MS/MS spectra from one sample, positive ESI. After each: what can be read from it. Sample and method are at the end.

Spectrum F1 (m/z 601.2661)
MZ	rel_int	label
243.1131	5	C14H15N2O2+
244.1168	1
255.1129	2
257.1284	1
271.1444	4
284.1157	1
285.1235	13	C16H17N2O3+
286.1272	2
299.1392	100	C17H19N2O3+
300.1429	20
301.1191	2
301.1560	4
303.1342	13	C16H19N2O4+
304.1374	2
What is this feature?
The ion is C33H37N4O7+. Class: Tetrapyrroles and derivatives. Elutes at 4.2 min.

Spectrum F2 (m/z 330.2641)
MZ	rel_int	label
57.0704	3
60.0812	11	C3H10N+
71.0859	2
81.0701	2
85.0286	100	C4H5O2+
85.1013	6	C6H13+
86.0319	4
91.8875	5
95.0856	2
97.0649	1
99.0804	2
109.1015	1
121.1015	2
144.1024	2
163.1121	2
187.1700	2
271.1902	10	C15H27O4+ loss of C3H9N
272.1940	2
277.2163	2
291.0278	10
295.2269	4
330.2642	36	C18H36NO4+ precursor
What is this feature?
acylcarnitine; CAR 11:0; C18H35NO4; [M+H]+. Elutes at 4.2 min.

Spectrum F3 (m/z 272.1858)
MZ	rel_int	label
55.0547	8	C4H7+
57.0703	11	C4H9+
67.0546	11	C5H7+
69.0703	9	C5H9+
81.0701	11	C6H9+
83.0858	8	C6H11+
90.9767	8
95.0855	27	C7H11+
109.1015	23	C8H13+
121.1014	10	C9H13+
135.0444	10	C8H7O2+
137.0963	9	C9H13O+
151.1485	9	C11H19+
175.1486	19	C13H19+ loss of CH7NO4
193.1594	15	C13H21O+ loss of CH5NO3
195.1386	100	C12H19O2+ loss of C2H7NO2
196.1420	15
201.0552	25
228.1963	29	C13H26NO2+ loss of CO2
240.2328	7
255.1591	57	C14H23O4+ loss of NH3
256.1628	16
Identity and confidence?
The ion is C14H26NO4+. Elutes at 4.2 min.

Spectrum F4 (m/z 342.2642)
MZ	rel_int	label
60.0813	12	C3H10N+
81.0701	2
83.0857	1
85.0286	100	C4H5O2+
86.0319	5
97.0648	1
97.1013	2
107.0857	1
121.1015	2
144.1023	2
163.1482	4	C12H19+
181.1590	3
283.1906	6	C16H27O4+ loss of C3H9N
284.1942	1
342.2642	30	C19H36NO4+ precursor
Annotation?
CAR 12:1, C19H35NO4, [M+H]+; acylcarnitine by its class-specific fragments. Elutes at 4.3 min.

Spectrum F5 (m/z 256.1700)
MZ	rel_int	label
81.0701	4	C6H9+
83.0858	2
93.0701	3
95.0856	3
97.1014	2
109.1014	4
111.0446	2
119.0859	3
121.1015	4
123.0809	5	C8H11O+
125.0965	3
132.1023	3
137.0966	5	C9H13O+
161.1327	4	C12H17+ loss of C5H5NO
167.0858	100	C13H11+ loss of C4H11NO
168.0892	13
175.1486	4
185.1330	4	C14H17+ loss of C3H5NO
203.1435	6	C14H19O+ loss of C3H3N
221.1538	19
237.1850	5
239.1646	3
Annotation?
The ion is C17H22NO+. Class: Benzene and substituted derivatives. Elutes at 4.3 min.

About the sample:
Species: Homo sapiens
MS platform: Q Exactive
Study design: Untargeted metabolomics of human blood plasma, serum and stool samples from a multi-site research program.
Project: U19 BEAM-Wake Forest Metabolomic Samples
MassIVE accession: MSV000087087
